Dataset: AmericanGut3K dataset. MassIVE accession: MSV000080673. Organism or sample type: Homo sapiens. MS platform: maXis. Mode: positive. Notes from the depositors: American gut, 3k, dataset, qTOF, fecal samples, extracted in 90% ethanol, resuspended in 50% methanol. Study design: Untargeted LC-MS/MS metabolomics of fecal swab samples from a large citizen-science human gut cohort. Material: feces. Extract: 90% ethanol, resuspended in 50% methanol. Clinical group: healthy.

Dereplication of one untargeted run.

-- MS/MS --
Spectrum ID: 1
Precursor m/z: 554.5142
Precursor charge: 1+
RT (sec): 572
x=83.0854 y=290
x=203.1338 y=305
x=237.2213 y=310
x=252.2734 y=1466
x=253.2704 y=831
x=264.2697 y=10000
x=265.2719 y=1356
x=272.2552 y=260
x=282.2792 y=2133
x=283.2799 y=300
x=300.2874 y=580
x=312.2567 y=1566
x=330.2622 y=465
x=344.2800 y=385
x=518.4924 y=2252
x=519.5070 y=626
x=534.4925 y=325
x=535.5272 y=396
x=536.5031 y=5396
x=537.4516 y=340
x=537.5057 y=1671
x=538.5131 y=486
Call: Main product ions: 536.5031 C34H66NO3+, 518.4924 C34H64NO2+, 264.2697 C18H34N+. Likely formula C34H67NO4 ([M+H]+, ion C34H68NO4+).

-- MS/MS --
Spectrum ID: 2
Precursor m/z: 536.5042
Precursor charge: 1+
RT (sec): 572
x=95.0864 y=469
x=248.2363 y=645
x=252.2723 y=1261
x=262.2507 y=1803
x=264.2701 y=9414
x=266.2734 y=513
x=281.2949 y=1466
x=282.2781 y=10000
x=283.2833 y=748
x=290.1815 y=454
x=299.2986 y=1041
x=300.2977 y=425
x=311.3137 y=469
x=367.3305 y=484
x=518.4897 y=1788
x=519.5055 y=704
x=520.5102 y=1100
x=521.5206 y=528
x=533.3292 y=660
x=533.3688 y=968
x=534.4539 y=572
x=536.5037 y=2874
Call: [M+H]+ of Cer 18:1;O2/16:1, C34H65NO3 (rule-based lipid annotation). Co-elutes with 1, which gives this ion as a fragment: possibly formed in the source.

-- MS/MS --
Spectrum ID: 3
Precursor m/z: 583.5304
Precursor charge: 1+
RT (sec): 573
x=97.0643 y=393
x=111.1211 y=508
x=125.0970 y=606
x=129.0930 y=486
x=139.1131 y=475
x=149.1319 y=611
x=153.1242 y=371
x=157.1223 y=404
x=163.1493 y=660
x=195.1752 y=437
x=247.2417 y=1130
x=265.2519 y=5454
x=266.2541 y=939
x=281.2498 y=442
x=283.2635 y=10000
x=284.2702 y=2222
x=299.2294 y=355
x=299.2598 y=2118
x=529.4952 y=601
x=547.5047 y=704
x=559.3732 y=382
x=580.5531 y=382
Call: Main product ions: 547.5047 C36H67O3+, 283.2635 C18H35O2+, 265.2519 C18H33O+, 247.2417 C18H31+. Likely formula C36H70O5 ([M+H]+, ion C36H71O5+).
Structure candidates for C36H70O5 [M+H]+, most likely first: 12-(12-hydroxyoctadecanoyloxy)octadecanoic acid, CCCCCCC(O)CCCCCCCCCCC(=O)OC(CCCCCC)CCCCCCCCCCC(=O)O: 0.13; 12-(7-hydroxyoctadecanoyloxy)octadecanoic acid, CCCCCCCCCCCC(O)CCCCCC(=O)OC(CCCCCC)CCCCCCCCCCC(=O)O: 0.06; none of these: 0.81

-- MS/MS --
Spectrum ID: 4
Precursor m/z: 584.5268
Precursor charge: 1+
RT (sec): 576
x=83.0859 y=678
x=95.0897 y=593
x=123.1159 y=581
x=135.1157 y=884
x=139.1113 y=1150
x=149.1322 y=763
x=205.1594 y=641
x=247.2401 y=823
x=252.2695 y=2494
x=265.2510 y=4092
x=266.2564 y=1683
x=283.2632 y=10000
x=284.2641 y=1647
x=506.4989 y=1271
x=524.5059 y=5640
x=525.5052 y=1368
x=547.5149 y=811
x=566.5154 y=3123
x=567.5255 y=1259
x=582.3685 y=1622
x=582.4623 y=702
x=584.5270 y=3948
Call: Assigned ions: 566.5154 C35H68NO4+, 524.5059 C33H66NO3+, 283.2632 C18H35O2+, 265.2510 C18H33O+. Tentative composition C35H70NO5+.

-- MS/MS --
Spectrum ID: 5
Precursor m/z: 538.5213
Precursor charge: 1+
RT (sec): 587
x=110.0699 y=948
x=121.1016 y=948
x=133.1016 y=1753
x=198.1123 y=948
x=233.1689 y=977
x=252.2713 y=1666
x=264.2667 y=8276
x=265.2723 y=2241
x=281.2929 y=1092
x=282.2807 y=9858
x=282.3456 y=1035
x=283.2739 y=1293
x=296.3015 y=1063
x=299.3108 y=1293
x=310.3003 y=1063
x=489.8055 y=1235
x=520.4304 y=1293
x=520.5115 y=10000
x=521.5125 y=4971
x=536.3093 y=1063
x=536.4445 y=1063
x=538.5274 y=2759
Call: Level 3: Cer 18:1;O2/16:0 | C34H67NO3 | [M+H]+.

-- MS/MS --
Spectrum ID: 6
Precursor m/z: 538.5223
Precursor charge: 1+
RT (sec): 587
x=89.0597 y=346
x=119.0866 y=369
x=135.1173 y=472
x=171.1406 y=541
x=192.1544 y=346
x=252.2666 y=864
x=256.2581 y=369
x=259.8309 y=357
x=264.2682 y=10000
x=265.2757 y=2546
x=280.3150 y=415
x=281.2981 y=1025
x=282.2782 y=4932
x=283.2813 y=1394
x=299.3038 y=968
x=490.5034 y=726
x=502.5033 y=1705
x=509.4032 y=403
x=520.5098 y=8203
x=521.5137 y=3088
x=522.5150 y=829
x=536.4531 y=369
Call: Assigned ions: 520.5098 C34H66NO2+, 282.2782 C18H36NO+, 264.2682 C18H34N+. [M+H]+ of Cer 18:1;O2/16:0, C34H67NO3 (rule-based lipid annotation).

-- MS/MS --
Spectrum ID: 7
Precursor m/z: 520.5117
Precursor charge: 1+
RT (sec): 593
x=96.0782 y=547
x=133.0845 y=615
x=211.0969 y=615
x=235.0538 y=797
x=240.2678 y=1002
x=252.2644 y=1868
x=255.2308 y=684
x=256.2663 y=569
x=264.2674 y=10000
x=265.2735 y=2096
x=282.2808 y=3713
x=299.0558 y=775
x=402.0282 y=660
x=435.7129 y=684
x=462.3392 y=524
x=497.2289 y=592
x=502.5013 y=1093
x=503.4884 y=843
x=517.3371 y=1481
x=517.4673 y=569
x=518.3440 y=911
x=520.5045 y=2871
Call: Tentative composition C34H66NO2+. Likely class: Sphingolipids.

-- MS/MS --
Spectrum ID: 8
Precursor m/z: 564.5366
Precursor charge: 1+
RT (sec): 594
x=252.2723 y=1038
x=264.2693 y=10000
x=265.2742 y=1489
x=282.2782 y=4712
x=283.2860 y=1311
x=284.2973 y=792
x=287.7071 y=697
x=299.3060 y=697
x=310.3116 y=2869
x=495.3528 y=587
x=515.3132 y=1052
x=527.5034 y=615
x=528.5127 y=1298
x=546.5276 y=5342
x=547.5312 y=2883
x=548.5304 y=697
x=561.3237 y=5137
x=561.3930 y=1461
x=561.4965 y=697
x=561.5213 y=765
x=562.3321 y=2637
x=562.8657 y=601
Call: Fragments: 310.3116 C20H40NO+, 282.2782 C18H36NO+, 264.2693 C18H34N+. [M+H]+ of Cer 18:1;O2/18:1, C36H69NO3 (rule-based lipid annotation). Double-bond positions are not determined.

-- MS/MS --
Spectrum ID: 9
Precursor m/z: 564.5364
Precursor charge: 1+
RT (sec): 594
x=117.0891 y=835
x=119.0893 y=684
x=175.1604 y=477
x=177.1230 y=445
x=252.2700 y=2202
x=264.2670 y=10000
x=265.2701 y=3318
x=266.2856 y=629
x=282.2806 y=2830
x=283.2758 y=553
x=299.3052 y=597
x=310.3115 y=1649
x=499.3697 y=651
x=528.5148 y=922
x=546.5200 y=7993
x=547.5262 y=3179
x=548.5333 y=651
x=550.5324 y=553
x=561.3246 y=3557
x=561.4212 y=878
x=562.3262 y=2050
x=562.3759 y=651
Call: Peaks explained: 546.5200 C36H68NO2+, 264.2670 C18H34N+. ceramide; Cer 18:1;O2/18:1; C36H69NO3; [M+H]+.

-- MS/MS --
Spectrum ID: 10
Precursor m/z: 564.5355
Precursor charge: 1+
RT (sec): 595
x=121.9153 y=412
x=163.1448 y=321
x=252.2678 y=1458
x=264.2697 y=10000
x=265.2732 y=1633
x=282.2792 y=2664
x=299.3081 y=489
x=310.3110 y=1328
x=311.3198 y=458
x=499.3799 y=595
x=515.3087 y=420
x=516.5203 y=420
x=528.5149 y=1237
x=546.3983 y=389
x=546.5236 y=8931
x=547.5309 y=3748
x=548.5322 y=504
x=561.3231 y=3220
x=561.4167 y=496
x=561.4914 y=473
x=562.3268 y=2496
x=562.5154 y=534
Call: Assigned ions: 546.5236 C36H68NO2+, 264.2697 C18H34N+. Head-group and chain ions give ceramide: Cer 18:1;O2/18:1, C36H69NO3, [M+H]+.
